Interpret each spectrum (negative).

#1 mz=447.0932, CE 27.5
447.0930:100[C21H19O11- precursor] 191.0349:98[C10H7O4-] 300.0273:66[C15H8O7-•] 301.0349:53[C15H9O7-] 59.0137:39[C2H3O2-] 255.0510:37[C11H11O7-] 271.0247:36 195.0297:34[C9H7O5-] 153.0195:16[C7H5O4-] 255.0288:16 109.0294:15[C6H5O2-] 147.0452:15[C9H7O2-] 151.0035:13 103.0553:12[C8H7-] 192.0063:9 152.0114:9 108.0217:8 243.0296:7[C13H7O5-]
Interpretation: quercitrin, CC1OC(Oc2c(-c3ccc(O)c(O)c3)oc3cc(O)cc(O)c3c2=O)C(O)C(O)C1O or a close isomer (C21H20O11, [M-H]-).
Chance of each structure for C21H20O11 [M-H]-: quercitrin, CC1OC(Oc2c(-c3ccc(O)c(O)c3)oc3cc(O)cc(O)c3c2=O)C(O)C(O)C1O: 0.13 | other: 0.87

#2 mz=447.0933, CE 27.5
191.0350:100[C10H7O4-] 177.0193:62[C9H5O4-] 447.0928:44[C21H19O11- precursor] 300.0274:42[C15H8O7-•] 301.0349:32[C15H9O7-] 271.0248:24 255.0298:13 147.0451:12[C9H7O2-] 151.0037:9 103.0553:7[C8H7-] 149.0244:6[C8H5O3-] 269.0666:6[C12H13O7-] 133.0297:6[C8H5O2-] 109.0295:5[C6H5O2-] 163.0401:5[C9H7O3-] 243.0295:5[C13H7O5-] 121.0297:4[C7H5O2-] 178.9986:4
Interpretation: quercitrin, CC1OC(Oc2c(-c3ccc(O)c(O)c3)oc3cc(O)cc(O)c3c2=O)C(O)C(O)C1O or a close isomer (C21H20O11, [M-H]-).
Chance of each structure for C21H20O11 [M-H]-: quercitrin, CC1OC(Oc2c(-c3ccc(O)c(O)c3)oc3cc(O)cc(O)c3c2=O)C(O)C(O)C1O: 0.14 | other: 0.86

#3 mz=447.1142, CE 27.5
447.1140:100[C18H23O13- precursor] 125.0244:45[C6H5O3-] 59.0138:44[C2H3O2-] 153.0558:41[C8H9O3-] 197.0455:40[C9H9O5-] 249.0617:37[C9H13O8-] 61.9883:34 71.0138:18[C3H3O2-] 177.0193:16[C9H5O4-] 225.1135:15[C12H17O4-] 113.0245:14[C5H5O3-] 75.0087:14[C2H3O3-] 85.0295:13[C4H5O2-] 137.0608:11[C8H9O2-] 99.0088:9[C4H3O3-] 57.0345:8[C3H5O-] 167.0349:7[C8H7O4-] 109.0660:7[C7H9O-]
Interpretation: The ion is C18H23O13-. Class: Tannins.

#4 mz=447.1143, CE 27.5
447.1141:100[C18H23O13- precursor] 197.0454:65[C9H9O5-] 61.9883:58 59.0138:57[C2H3O2-] 153.0557:37[C8H9O3-] 249.0614:31[C9H13O8-] 71.0138:19[C3H3O2-] 138.0323:18[C7H6O3-•] 113.0245:17[C5H5O3-] 75.0087:16[C2H3O3-] 85.0295:16[C4H5O2-] 182.0222:13[C8H6O5-•] 125.0245:13[C6H5O3-] 99.0088:10[C4H3O3-] 89.0244:8[C3H5O3-] 225.1131:7[C12H17O4-] 123.0088:7 111.0087:7[C5H3O3-]
Interpretation: The ion is C18H23O13-.

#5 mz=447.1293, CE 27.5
243.0660:100[C14H11O4-] 108.0217:23[C6H4O2-•] 152.0115:17[C7H4O4-•] 135.0088:13 91.0189:13 109.0297:4[C6H5O2-] 244.0694:4 137.0245:4 123.0089:3 300.0276:2
Interpretation: Likely formula C22H24O10 ([M-H]-, ion C22H23O10-).

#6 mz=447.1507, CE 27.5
447.1501:100[C19H27O12- precursor] 59.0138:97[C2H3O2-] 267.0719:31[C9H15O9-] 153.0921:29[C9H13O2-] 249.0616:28[C9H13O8-] 113.0244:28[C5H5O3-] 71.0138:27[C3H3O2-] 125.0244:23[C6H5O3-] 403.1606:22[C18H27O10- (loss of CO2)] 85.0295:22[C4H5O2-] 61.9882:18 75.0087:17[C2H3O3-] 99.0087:12[C4H3O3-] 89.0244:10[C3H5O3-] 87.0086:9[C3H3O3-] 57.0345:7[C3H5O-] 387.2019:7 255.0511:6[C11H11O7-]
Interpretation: The ion is C19H27O12-.

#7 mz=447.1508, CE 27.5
447.1504:100[C19H27O12- precursor] 153.0921:58[C9H13O2-] 249.0616:34[C9H13O8-] 59.0138:32[C2H3O2-] 113.0245:31[C5H5O3-] 403.1608:28[C18H27O10- (loss of CO2)] 71.0138:24[C3H3O2-] 85.0295:24[C4H5O2-] 75.0087:22[C2H3O3-] 267.0722:18[C9H15O9-] 99.0087:13[C4H3O3-] 87.0088:9[C3H3O3-] 73.0294:9[C3H5O2-] 72.9930:8[C2HO3-] 61.9882:7 95.0139:7[C5H3O2-] 89.0244:6[C3H5O3-] 125.0246:6[C6H5O3-]
Interpretation: The ion is C19H27O12-.

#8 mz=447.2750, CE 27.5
447.2750:100[C26H39O6- precursor] 279.2328:98[C18H31O2-] 359.2955:98[C24H39O2- (loss of C2O4)] 136.0530:69[C8H8O2-•] 403.2857:30[C25H39O4- (loss of CO2)] 149.0605:26[C9H9O2-] 429.2650:24[C26H37O5- (loss of H2O)] 300.0269:13 301.0349:10 344.2723:10 360.2993:9 385.2747:8[C25H37O3- (loss of CH2O3)] 191.1077:7[C12H15O2-] 78.9590:7 280.2376:7 59.0137:6[C2H3O2-] 177.0924:6[C11H13O2-] 285.0399:6
Interpretation: Likely formula C26H40O6 ([M-H]-, ion C26H39O6-).

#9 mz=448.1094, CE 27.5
61.9883:100 179.0713:14[C10H11O3-] 385.1138:13 223.0611:10[C11H11O5-]
Interpretation: The ion is best explained as C17H22NO13-.

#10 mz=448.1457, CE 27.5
61.9883:100 125.0244:5[C6H5O3-] 151.0036:3 287.0562:3 59.0139:2 167.0350:2 153.0194:2
Interpretation: Precursor ion composition C18H26NO12-; no structure assigned.

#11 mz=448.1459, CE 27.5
61.9883:100 125.0246:6[C6H5O3-] 59.0137:5[C2H3O2-] 223.0977:3 385.1503:2
Interpretation: Formula only (level 4): ion C18H26NO12-; adduct uncertain.

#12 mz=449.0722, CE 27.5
449.0714:100[C20H17O12- precursor] 177.0191:86[C9H5O4-] 211.0246:25[C9H7O6-] 59.0137:20[C2H3O2-] 271.0458:19[C11H11O8-] 169.0141:19[C7H5O5-] 125.0245:18[C6H5O3-] 133.0295:12[C8H5O2-] 61.9883:11 149.0244:11[C8H5O3-] 219.0294:9[C11H7O5-] 124.0165:8 179.0352:8[C9H7O4-] 175.0402:7[C10H7O3-] 121.0293:6[C7H5O2-] 389.2198:6 168.0065:5 297.0614:5[C13H13O8-]
Interpretation: The ion is C20H17O12-.

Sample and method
Study organism: Ardisia japonica
Mass spectrometer: Q Exactive
Dataset: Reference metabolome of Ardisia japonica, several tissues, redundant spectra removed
